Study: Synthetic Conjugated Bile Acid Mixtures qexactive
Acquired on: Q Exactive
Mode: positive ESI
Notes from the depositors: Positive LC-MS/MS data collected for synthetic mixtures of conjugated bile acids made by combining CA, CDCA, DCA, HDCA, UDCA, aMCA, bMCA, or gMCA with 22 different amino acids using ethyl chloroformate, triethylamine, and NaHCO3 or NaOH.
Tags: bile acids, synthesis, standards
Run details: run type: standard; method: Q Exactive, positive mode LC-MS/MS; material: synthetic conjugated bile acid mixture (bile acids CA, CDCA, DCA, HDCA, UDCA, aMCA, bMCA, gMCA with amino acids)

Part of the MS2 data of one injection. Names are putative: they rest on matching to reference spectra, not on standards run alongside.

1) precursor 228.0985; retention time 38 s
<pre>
(83.0605) 2.37
(110.0714) 32.32 C5H8N3+ (loss of C4H6O4)
(136.0507) 34.45 C6H6N3O+ (loss of C3H8O3)
(154.0612) 4.84 C6H8N3O2+ (loss of C3H6O2)
(182.0572) 13.02
(182.0925) 100.00 C8H12N3O2+ (loss of CH2O2)
(228.0981) 40.58 C9H14N3O4+ precursor
</pre>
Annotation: C9H14N3O4+; most likely C9H13N3O4 as [M+H]+. No structure assigned. (p = 0.99).
Chance of each structure for C9H13N3O4 [M+H]+: 3-hydroxypropionyl histidine, O=C(CCO)NC(Cc1cnc[nH]1)C(=O)O (5%); CC(O)C(=O)NC(Cc1cnc[nH]1)C(=O)O (in silico) (4%); 2-(ethoxycarbonylamino)-3-(1H-imidazol-5-yl)propanoic acid, CCOC(=O)NC(Cc1cnc[nH]1)C(=O)O (4%); something else (87%)

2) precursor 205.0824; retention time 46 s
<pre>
(87.0555) 10.19 C3H7N2O+ (loss of C4H6O4)
(88.0394) 33.69 C3H6NO2+ (loss of C4H7NO3)
(89.0235) 3.51
(90.0551) 4.36 C3H8NO2+ (loss of C4H5NO3)
(98.0600) 2.46
(99.0076) 5.47 C4H3O3+ (loss of C3H10N2O2)
(114.0185) 4.40 C4H4NO3+ (loss of C3H9NO2)
(116.0707) 96.92 C5H10NO2+ (loss of C2H3NO3)
(117.0659) 3.79
(132.0292) 4.09 C4H6NO4+ (loss of C3H7NO)
(142.0501) 8.80 C6H8NO3+ (loss of CH5NO2)
(142.0863) 3.12
(146.0447) 2.32
(159.0765) 15.71 C6H11N2O3+ (loss of CH2O2)
(160.0605) 100.00 C6H10NO4+ (loss of CH3NO)
(188.0554) 29.05 C7H10NO5+ (loss of NH3)
(205.0821) 2.43 C7H13N2O5+ precursor
</pre>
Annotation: C7H13N2O5+; most likely C7H12N2O5 as [M+H]+. No structure assigned. Class: Carboxylic acids and derivatives. (p = 0.95).
Chance of each structure for C7H12N2O5 [M+H]+: CC(O)C(=O)NC(CC(N)=O)C(=O)O (in silico) (15%); EOC-Asn, CCOC(=O)NC(CC(N)=O)C(=O)O (5%); something else (80%)

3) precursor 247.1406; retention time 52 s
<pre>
(90.0550) 3.92 C3H8NO2+ (loss of C6H11N3O2)
(112.0870) 12.93 C5H10N3+ (loss of C4H9NO4)
(113.0710) 2.62 C5H9N2O+ (loss of C4H10N2O3)
(114.0550) 12.98 C5H8NO2+ (loss of C4H11N3O2)
(116.0707) 1.83 C5H10NO2+ (loss of C4H9N3O2)
(130.0976) 2.63 C5H12N3O+ (loss of C4H7NO3)
(141.0659) 7.44 C6H9N2O2+ (loss of C3H10N2O2)
(142.0501) 2.87 C6H8NO3+ (loss of C3H11N3O)
(142.0863) 15.25 C7H12NO2+ (loss of C2H7N3O2)
(158.0925) 2.66 C6H12N3O2+ (loss of C3H7NO2)
(159.0765) 2.44 C6H11N2O3+ (loss of C3H8N2O)
(160.0969) 6.14 C7H14NO3+ (loss of C2H5N3O)
(184.1081) 3.54 C8H14N3O2+ (loss of CH5NO2)
(187.1078) 4.91 C8H15N2O3+ (loss of CH4N2O)
(188.0917) 20.59 C8H14NO4+ (loss of CH5N3)
(201.0982) 3.59 C7H13N4O3+ (loss of C2H6O)
(230.1137) 10.15 C9H16N3O4+ (loss of NH3)
(247.1403) 100.00 C9H19N4O4+ precursor
</pre>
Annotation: C9H19N4O4+; most likely C9H18N4O4 as [M+H]+. No structure assigned. Class: Carboxylic acids and derivatives. (p = 0.91).
Chance of each structure for C9H18N4O4 [M+H]+: CCOC(=O)NC(CCCN=C(N)N)C(=O)O (11%); CC(O)C(=O)NC(CCCNC(=N)N)C(=O)O (in silico) (4%); 3-hydroxypropionyl arginine, N=C(NCCCC(N)C(=O)O)NC(=O)CCO (4%); something else (81%)

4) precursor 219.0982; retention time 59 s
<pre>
(84.0446) 100.00 C4H6NO+ (loss of C4H9NO4)
(84.0808) 2.58
(90.0550) 5.21 C3H8NO2+ (loss of C5H7NO3)
(101.0711) 11.44 C4H9N2O+ (loss of C4H6O4)
(128.0707) 7.17 C6H10NO2+ (loss of C2H5NO3)
(130.0500) 53.76 C5H8NO3+ (loss of C3H7NO2)
(156.0658) 3.06
(173.0924) 6.48 C7H13N2O3+ (loss of CH2O2)
(174.0764) 3.88
(202.0711) 19.85 C8H12NO5+ (loss of NH3)
</pre>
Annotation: C8H15N2O5+; most likely C8H14N2O5 as [M+H]+. No structure assigned. Class: Carboxylic acids and derivatives. (p = 0.99).
Chance of each structure for C8H14N2O5 [M+H]+: N-lactoylglutamine, CC(O)C(=O)NC(CCC(N)=O)C(=O)O (6%); 5-amino-2-[[(1R)-1-carboxyethyl]amino]-5-oxopentanoic acid, CC(NC(CCC(N)=O)C(=O)O)C(=O)O (4%); something else (90%)

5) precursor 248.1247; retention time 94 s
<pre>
(90.0550) 2.68
(98.0965) 4.19 C6H12N+ (loss of C3H6N2O5)
(113.0710) 25.27 C5H9N2O+ (loss of C4H9NO4)
(114.0551) 25.34 C5H8NO2+ (loss of C4H10N2O3)
(139.0504) 5.81 C6H7N2O2+ (loss of C3H11NO3)
(141.0658) 4.80 C6H9N2O2+ (loss of C3H9NO3)
(142.0864) 100.00 C7H12NO2+ (loss of C2H6N2O3)
(185.0920) 4.05 C8H13N2O3+ (loss of CH5NO2)
(187.1082) 5.75 C8H15N2O3+ (loss of CH3NO2)
(231.0979) 15.83 C9H15N2O5+ (loss of NH3)
</pre>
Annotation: C9H18N3O5+; most likely C9H17N3O5 as [M+H]+. No structure assigned. Class: Carboxylic acids and derivatives. (p = 0.98).
Chance of each structure for C9H17N3O5 [M+H]+: CC(NC(CCCNC(N)=O)C(=O)O)C(=O)O (26%); CCOC(=O)NC(CCCNC(N)=O)C(=O)O (in silico) (11%); CC(O)C(=O)NC(CCCNC(N)=O)C(=O)O (in silico) (3%); something else (60%)

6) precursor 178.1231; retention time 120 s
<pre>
(88.0221) 1.04
(91.0543) 15.10 C7H7+ (loss of C4H9NO)
(119.0493) 41.75 C8H7O+ (loss of C3H9N)
(131.9744) 1.14
(178.1228) 100.00 C11H16NO+ precursor
</pre>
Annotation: Composition C11H16NO+; not identified further. (p = 1.00).
Chance of each structure for C11H16NO [M]+: trimethyl(phenacyl)azanium, C[N+](C)(C)CC(=O)c1ccccc1 (15%); (2-formylphenyl)methyl-trimethylazanium, C[N+](C)(C)Cc1ccccc1C=O (5%); something else (80%)

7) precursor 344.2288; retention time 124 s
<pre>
(87.0443) 4.44 C4H7O2+
(89.0598) 100.00 C4H9O2+
(133.0860) 69.92 C6H13O3+
(177.1122) 16.94 C8H17O4+ (loss of C6H17NO4)
(221.1384) 3.00
(239.1498) 4.49 C10H23O6+ (loss of C4H11NO2)
(283.1753) 3.49
(327.2016) 38.33 C14H31O8+ (loss of NH3)
</pre>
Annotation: [M+NH4]+ of C14H30O8: heptaethylene glycol, OCCOCCOCCOCCOCCOCCOCCO. Class: Organooxygen compounds. (p = 0.96).
Chance of each structure for C14H30O8 [M+NH4]+: heptaethylene glycol, OCCOCCOCCOCCOCCOCCOCCO (96%); something else (4%)

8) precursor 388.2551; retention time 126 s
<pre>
(87.0442) 3.23
(89.0599) 100.00 C4H9O2+
(133.0861) 63.23 C6H13O3+
(177.1123) 19.78 C8H17O4+
(283.1762) 3.55
(327.2013) 3.50
(371.2281) 26.61 C16H35O9+ (loss of NH3)
</pre>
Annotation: [M+NH4]+ of C16H34O9: Octaethylene glycol, OCCOCCOCCOCCOCCOCCOCCOCCO. Class: Organooxygen compounds. (p = 0.91).
Chance of each structure for C16H34O9 [M+NH4]+: Octaethylene glycol, OCCOCCOCCOCCOCCOCCOCCOCCO (91%); something else (9%)

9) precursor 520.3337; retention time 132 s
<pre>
(87.0442) 9.14 C4H7O2+
(89.0598) 100.00 C4H9O2+
(131.0702) 3.20 C6H11O3+
(133.0860) 66.80 C6H13O3+
(177.1123) 16.98 C8H17O4+
(221.1386) 3.28 C10H21O5+
(503.3065) 13.22 C22H47O12+ (loss of NH3)
</pre>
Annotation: undecaethylene glycol, C22H46O12, [M+NH4]+, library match (level 2). SMILES OCCOCCOCCOCCOCCOCCOCCOCCOCCOCCOCCO. Class: Organic oxygen compounds > Organooxygen compounds.

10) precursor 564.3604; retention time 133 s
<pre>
(87.0442) 10.53 C4H7O2+
(89.0598) 100.00 C4H9O2+
(131.0703) 3.68 C6H11O3+
(133.0860) 62.99 C6H13O3+
(177.1123) 16.32 C8H17O4+
(221.1387) 3.03 C10H21O5+
(547.3337) 9.54 C24H51O13+ (loss of NH3)
(564.3573) 2.13 C24H54NO13+ precursor
</pre>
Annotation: Neutral formula C24H50O13 ([M+NH4]+); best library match dodecaethylene glycol, SMILES OCCOCCOCCOCCOCCOCCOCCOCCOCCOCCOCCOCCO. Compound class: Organic oxygen compounds > Organooxygen compounds.

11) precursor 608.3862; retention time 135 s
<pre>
(87.0442) 12.89 C4H7O2+
(89.0598) 100.00 C4H9O2+
(131.0704) 5.01
(133.0860) 61.87 C6H13O3+
(175.0970) 2.63
(177.1122) 16.65 C8H17O4+
(200.9527) 5.18
(221.1391) 4.03 C10H21O5+
(283.1778) 2.23
(591.3618) 7.62
</pre>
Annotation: Tentative: HO-PEG13-OH (C26H54O14, [M+NH4]+), OCCOCCOCCOCCOCCOCCOCCOCCOCCOCCOCCOCCOCCO, or a close isomer.

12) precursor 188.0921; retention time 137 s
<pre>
(98.0965) 11.49 C6H12N+ (loss of C2H2O4)
(107.0856) 3.16
(111.0805) 6.41 C7H11O+ (loss of CH3NO3)
(114.0550) 72.46 C5H8NO2+ (loss of C3H6O2)
(125.0962) 6.99
(142.0864) 100.00 C7H12NO2+ (loss of CH2O2)
(153.0912) 4.65
(170.1177) 6.43
</pre>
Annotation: C8H14NO4+; most likely C8H13NO4 as [M+H]+. No structure assigned. (p = 0.98)

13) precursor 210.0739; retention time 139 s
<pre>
(86.9558) 4.91
(86.9643) 2.93
(87.0446) 3.18 C4H7O2+ (loss of C4H6NNaO2)
(92.0471) 5.62 C4H7NNa+ (loss of C4H6O4)
(97.0647) 5.18 C6H9O+ (loss of C2H4NNaO3)
(109.0649) 12.43 C7H9O+ (loss of CH4NNaO3)
(123.0811) 2.76 C8H11O+ (loss of H2NNaO3)
(146.0304) 3.69
(151.0394) 3.92 C8H7O3+ (loss of H6NNaO)
(192.1016) 4.13
(210.0737) 100.00 C8H13NNaO4+ precursor
</pre>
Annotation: C8H13NNaO4+; most likely C8H13NO4 as [M+Na]+. No structure assigned. This ion alone may not settle the call. (p = 0.92)

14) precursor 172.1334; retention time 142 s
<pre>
(81.0701) 4.40 C6H9+ (loss of C3H9NO2)
(83.0857) 4.43 C6H11+ (loss of C3H7NO2)
(85.0649) 2.26
(91.0543) 3.04
(93.0700) 2.37
(95.0856) 6.21 C7H11+ (loss of C2H7NO2)
(109.1013) 100.00 C8H13+ (loss of CH5NO2)
(111.0806) 4.53 C7H11O+ (loss of C2H7NO)
(119.0856) 8.14 C9H11+ (loss of 2 H2O + NH3)
(137.0961) 6.59 C9H13O+ (loss of H2O + NH3)
(155.1068) 21.31 C9H15O2+ (loss of NH3)
(172.1333) 3.17 C9H18NO2+ precursor
</pre>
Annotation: C9H18NO2+; most likely C9H14O2 as [M+NH4]+. No structure assigned. (p = 0.83)

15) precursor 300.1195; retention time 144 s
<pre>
(83.0605) 4.94 C4H7N2+
(89.0599) 2.38
(110.0714) 47.71 C5H8N3+ (loss of C7H10O6)
(133.0862) 2.18
(136.0507) 54.30 C6H6N3O+ (loss of C6H12O5)
(138.1027) 30.74 C7H12N3+ (loss of C5H6O6)
(154.0615) 6.27 C6H8N3O2+ (loss of C6H10O4)
(164.0821) 28.69 C8H10N3O+ (loss of C4H8O5)
(182.0573) 11.91 C9H10O4+•
(182.0926) 100.00 C8H12N3O2+ (loss of C4H6O4)
(208.0720) 3.60
(210.0882) 4.52 C9H12N3O3+ (loss of C3H6O3)
(210.1241) 14.26 C10H16N3O2+ (loss of C2H2O4)
(226.0824) 7.81 C9H12N3O4+ (loss of C3H6O2)
(228.0983) 17.82 C9H14N3O4+ (loss of C3H4O2)
(254.0774) 6.20 C10H12N3O5+ (loss of C2H6O)
(254.1140) 61.52 C11H16N3O4+ (loss of CH2O2)
(300.1193) 57.86 C12H18N3O6+ precursor
</pre>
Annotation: C12H18N3O6+; most likely C12H17N3O6 as [M+H]+. No structure assigned. Class: Carboxylic acids and derivatives. (p = 0.95)

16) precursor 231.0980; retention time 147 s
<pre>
(86.0603) 2.10
(98.0965) 11.28 C6H12N+ (loss of C3H3NO5)
(113.0710) 20.09 C5H9N2O+ (loss of C4H6O4)
(114.0551) 21.01 C5H8NO2+ (loss of C4H7NO3)
(139.0505) 6.07 C6H7N2O2+ (loss of C3H8O3)
(142.0864) 100.00 C7H12NO2+ (loss of C2H3NO3)
(169.0974) 3.49
</pre>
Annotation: Composition C9H15N2O5+; not identified further. Class: Carboxylic acids and derivatives. (p = 0.98)

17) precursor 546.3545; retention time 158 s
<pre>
(83.0606) 2.17
(93.0449) 2.06
(95.0605) 2.59
(110.0714) 69.29 C5H8N3+
(156.0770) 79.05 C6H10N3O2+
(464.3275) 2.64
(492.3224) 2.00
(510.3331) 25.71 C30H44N3O4+ (loss of 2 H2O)
(528.3434) 12.76 C30H46N3O5+ (loss of H2O)
(546.3541) 100.00 C30H48N3O6+ precursor
</pre>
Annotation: C30H48N3O6+; most likely C30H47N3O6 as [M+H]+. No structure assigned. Class: Steroids and steroid derivatives. (p = 1.00).
Chance of each structure for C30H47N3O6 [M+H]+: His-CA, CC(CCC(=O)NC(Cc1cnc[nH]1)C(=O)O)C1CCC2C3C(O)CC4CC(O)CCC4(C)C3CC(O)C12C (14%); His-bMCA, CC(CCC(=O)NC(Cc1cnc[nH]1)C(=O)O)C1CCC2C3C(O)C(O)C4CC(O)CCC4(C)C3CCC12C (in silico) (8%); something else (78%)

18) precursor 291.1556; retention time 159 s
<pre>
(84.0810) 40.14 C5H10N+
(100.0758) 3.84
(110.0602) 2.95
(112.1122) 2.40
(127.0867) 9.05 C6H11N2O+ (loss of C6H12O5)
(128.0707) 33.59 C6H10NO2+ (loss of C6H13NO4)
(153.0661) 4.91 C7H9N2O2+ (loss of C5H14O4)
(156.1021) 100.00 C8H14NO2+ (loss of C4H9NO4)
(199.1078) 3.77
(245.1135) 4.49 C10H17N2O5+ (loss of C2H6O)
</pre>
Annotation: Composition C12H23N2O6+; not identified further. Class: Carboxylic acids and derivatives. (p = 0.99)

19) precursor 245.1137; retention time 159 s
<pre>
(82.0653) 5.08 C5H8N+ (loss of C5H9NO5)
(84.0446) 2.51
(84.0809) 69.24 C5H10N+ (loss of C5H7NO5)
(98.0602) 6.61 C5H8NO+ (loss of C5H9NO4)
(100.0758) 20.63 C5H10NO+ (loss of C5H7NO4)
(110.0602) 11.48 C6H8NO+ (loss of C4H9NO4)
(112.0761) 2.15
(112.1122) 4.31 C7H14N+ (loss of C3H3NO5)
(127.0867) 23.65 C6H11N2O+ (loss of C4H6O4)
(128.0707) 52.49 C6H10NO2+ (loss of C4H7NO3)
(153.0661) 16.06 C7H9N2O2+ (loss of C3H8O3)
(156.1021) 100.00 C8H14NO2+ (loss of C2H3NO3)
(199.1078) 3.09
</pre>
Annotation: Composition C10H17N2O5+; not identified further. Class: Carboxylic acids and derivatives. (p = 0.99)

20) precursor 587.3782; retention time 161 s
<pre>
(137.0687) 2.87 C5H10N2NaO+
(179.0906) 10.46 C6H12N4NaO+
(180.0742) 2.15 C6H11N3NaO2+
(527.3456) 16.49 C29H48N2NaO5+ (loss of CH4N2O)
(528.3307) 1.28 C29H47NNaO6+ (loss of CH5N3)
(569.3675) 9.55 C30H50N4NaO5+ (loss of H2O)
(570.3523) 4.84 C30H49N3NaO6+ (loss of NH3)
(587.3784) 100.00 C30H52N4NaO6+ precursor
</pre>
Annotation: C30H52N4NaO6+; most likely C30H52N4O6 as [M+Na]+. No structure assigned. Class: Steroids and steroid derivatives. (p = 0.95)

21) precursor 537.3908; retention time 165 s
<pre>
(84.0810) 100.00 C5H10N+
(129.1027) 4.78 C6H13N2O+
(130.0865) 18.95 C6H12NO2+
(147.1128) 15.33 C6H15N2O2+
(161.1330) 2.02
(229.1556) 2.66
(319.2420) 2.46
(337.2525) 6.52
(438.3381) 6.06 C29H44NO2+ (loss of CH9NO4)
(483.3590) 10.16 C30H47N2O3+ (loss of 3 H2O)
(501.3692) 62.89 C30H49N2O4+ (loss of 2 H2O)
(519.3801) 12.84 C30H51N2O5+ (loss of H2O)
(537.3903) 77.00 C30H53N2O6+ precursor
</pre>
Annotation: C30H53N2O6+; most likely C30H52N2O6 as [M+H]+. No structure assigned. Class: Steroids and steroid derivatives. (p = 0.96)

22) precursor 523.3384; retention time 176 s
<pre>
(87.0555) 27.83 C3H7N2O+
(88.0394) 9.58 C3H6NO2+
(133.0609) 100.00 C4H9N2O3+
(159.1172) 8.21 C12H15+
(161.1330) 7.51 C12H17+
(173.1327) 3.80
(199.1483) 4.13 C15H19+
(213.1641) 4.74 C16H21+
(223.1479) 3.92
(225.1642) 3.97
(319.2415) 14.97
(337.2525) 30.20
(355.2633) 9.39 C24H35O2+ (loss of C4H12N2O5)
(424.2827) 3.84
(452.2800) 16.97 C28H38NO4+ (loss of H9NO3)
(469.3047) 10.19 C25H43NO7+•
(470.2906) 21.64 C28H40NO5+ (loss of 2 H2O + NH3)
(487.3167) 34.30 C28H43N2O5+ (loss of 2 H2O)
</pre>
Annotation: C28H47N2O7+; most likely C28H46N2O7 as [M+H]+. No structure assigned. Class: Steroids and steroid derivatives. (p = 0.97)

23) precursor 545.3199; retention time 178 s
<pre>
(138.0162) 2.96 C4H5NNaO3+
(155.0429) 22.58 C4H8N2NaO3+
(412.2821) 4.78 C24H39NNaO3+ (loss of C4H7NO4)
(413.2662) 0.86
(430.2928) 6.59 C24H41NNaO4+ (loss of C4H5NO3)
(456.3080) 6.42 C26H43NNaO4+ (loss of C2H3NO3)
(527.3116) 0.76
(528.2935) 22.55 C28H43NNaO7+ (loss of NH3)
(545.3199) 100.00 C28H46N2NaO7+ precursor
</pre>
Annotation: C28H46N2NaO7+; most likely C28H46N2O7 as [M+Na]+. No structure assigned. Class: Steroids and steroid derivatives. (p = 0.99)

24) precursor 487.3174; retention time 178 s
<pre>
(87.0554) 25.73 C3H7N2O+
(88.0394) 9.78 C3H6NO2+
(133.0609) 100.00 C4H9N2O3+
(147.1169) 5.92 C11H15+
(159.1168) 11.29 C12H15+
(161.1331) 8.23 C12H17+
(173.1324) 6.94 C13H17+
(213.1638) 5.17 C16H21+
(223.1486) 4.92 C17H19+
(225.1640) 4.81 C17H21+
(237.1644) 4.69 C18H21+
(319.2422) 21.55 C24H31+ (loss of C4H12N2O5)
(337.2527) 45.34 C24H33O+ (loss of C4H10N2O4)
(355.2632) 8.33 C24H35O2+ (loss of C4H8N2O3)
(452.2795) 18.08 C28H38NO4+ (loss of H2O + NH3)
(469.3056) 6.95 C28H41N2O4+ (loss of H2O)
(470.2906) 19.09 C28H40NO5+ (loss of NH3)
(487.3177) 30.47 C28H43N2O5+ precursor
</pre>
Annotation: Composition C28H43N2O5+; not identified further. Class: Steroids and steroid derivatives. (p = 0.99) Co-elutes with 22, which gives this ion as a fragment: possibly formed in the source.

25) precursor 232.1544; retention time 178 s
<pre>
(79.0544) 5.50 C6H7+ (loss of C5H15NO4)
(95.0856) 21.48 C7H11+ (loss of C4H11NO4)
(97.0649) 100.00 C6H9O+ (loss of C5H13NO3)
(99.0442) 25.17 C5H7O2+ (loss of C6H15NO2)
(101.0599) 14.60 C5H9O2+ (loss of C6H13NO2)
(109.1013) 9.51 C8H13+ (loss of C3H9NO4)
(115.0755) 5.07 C6H11O2+ (loss of C5H11NO2)
(123.0804) 12.65 C8H11O+ (loss of C3H11NO3)
(125.0598) 5.06 C7H9O2+ (loss of C4H13NO2)
(137.0963) 12.63 C9H13O+ (loss of C2H9NO3)
(139.0759) 2.11
(157.0864) 3.80
(179.1063) 2.13
(215.1278) 5.69 C11H19O4+ (loss of NH3)
</pre>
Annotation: Composition C11H22NO4+; not identified further. (p = 1.00)

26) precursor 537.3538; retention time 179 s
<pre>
(83.0605) 18.81 C4H7N2+
(84.0445) 31.79 C4H6NO+
(101.0710) 12.93 C4H9N2O+
(102.0550) 12.60 C4H8NO2+
(129.0659) 90.19 C5H9N2O2+
(130.0499) 96.14 C5H8NO3+
(147.0764) 100.00 C5H11N2O3+
(159.1169) 6.63 C12H15+
(161.1326) 6.37 C12H17+
(199.1482) 4.70 C15H19+
(213.1638) 4.74 C16H21+
(319.2421) 18.91
(337.2527) 40.11
(355.2632) 12.68 C24H35O2+ (loss of C5H14N2O5)
(466.2955) 4.96 C29H40NO4+ (loss of H9NO3)
(483.3221) 18.38 C29H43N2O4+ (loss of 3 H2O)
(484.3060) 13.99 C29H42NO5+ (loss of 2 H2O + NH3)
(501.3324) 57.28 C29H45N2O5+ (loss of 2 H2O)
</pre>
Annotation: C29H49N2O7+; most likely C29H48N2O7 as [M+H]+. No structure assigned. Class: Steroids and steroid derivatives. (p = 0.95)

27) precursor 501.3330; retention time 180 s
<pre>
(83.0605) 16.13 C4H7N2+
(84.0446) 32.96 C4H6NO+
(101.0712) 13.76 C4H9N2O+
(102.0548) 13.51 C4H8NO2+
(129.0659) 75.29 C5H9N2O2+
(130.0500) 92.58 C5H8NO3+
(147.0766) 100.00 C5H11N2O3+
(147.1168) 7.07 C11H15+
(159.1170) 11.94 C12H15+
(161.1328) 9.49 C12H17+
(199.1483) 6.11 C15H19+
(319.2427) 25.32 C24H31+ (loss of C5H14N2O5)
(337.2533) 46.80 C24H33O+ (loss of C5H12N2O4)
(355.2633) 14.18 C24H35O2+ (loss of C5H10N2O3)
(466.2942) 7.55
(483.3198) 12.61
(484.3094) 17.59
(501.3330) 58.98 C29H45N2O5+ precursor
</pre>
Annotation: Composition C29H45N2O5+; not identified further. Class: Steroids and steroid derivatives. (p = 0.99) May be an in-source fragment of 26.

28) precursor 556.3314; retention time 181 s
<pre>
(75.0266) 13.42 C3H7S+
(102.0551) 4.05 C4H8NO2+
(131.0161) 2.14
(149.0268) 10.91 C5H9O3S+
(156.0656) 5.48 C7H10NO3+
(166.0534) 100.00 C5H12NO3S+
(173.1337) 2.40
(319.2413) 4.19
(337.2519) 10.15
(438.3027) 6.98
(456.3109) 33.94 C28H42NO4+ (loss of CH8O3S)
(474.3231) 5.44 C28H44NO5+ (loss of CH6O2S)
(502.2995) 11.05 C29H44NO4S+ (loss of 3 H2O)
(520.3093) 39.14 C29H46NO5S+ (loss of 2 H2O)
</pre>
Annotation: C29H50NO7S+; most likely C29H49NO7S as [M+H]+. No structure assigned. Class: Steroids and steroid derivatives. (p = 0.97).
Chance of each structure for C29H49NO7S [M+H]+: CC(CCC(=O)NC(CCS(C)=O)C(=O)O)C1CCC2C3C(O)C(O)C4CC(O)CCC4(C)C3CCC12C (in silico) (18%); something else (82%)

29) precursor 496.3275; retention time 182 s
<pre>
(88.0394) 10.03 C3H6NO2+
(106.0500) 100.00 C3H8NO3+
(147.1168) 8.25 C11H15+
(159.1169) 11.24 C12H15+
(161.1330) 9.17 C12H17+
(173.1324) 7.90 C13H17+
(188.0918) 7.33 C8H14NO4+
(209.1324) 7.04 C16H17+
(211.1486) 5.70 C16H19+
(213.1638) 6.09 C16H21+
(225.1640) 5.72 C17H21+
(237.1645) 6.68 C18H21+
(309.2566) 5.66
(319.2419) 27.59 C24H31+ (loss of C3H15NO7)
(337.2528) 56.74 C24H33O+ (loss of C3H13NO6)
(355.2628) 17.92 C24H35O2+ (loss of C3H11NO5)
(442.2958) 57.08 C27H40NO4+ (loss of 3 H2O)
(460.3062) 62.06 C27H42NO5+ (loss of 2 H2O)
</pre>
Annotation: C27H46NO7+; most likely C27H45NO7 as [M+H]+. No structure assigned. Class: Steroids and steroid derivatives. (p = 0.98)
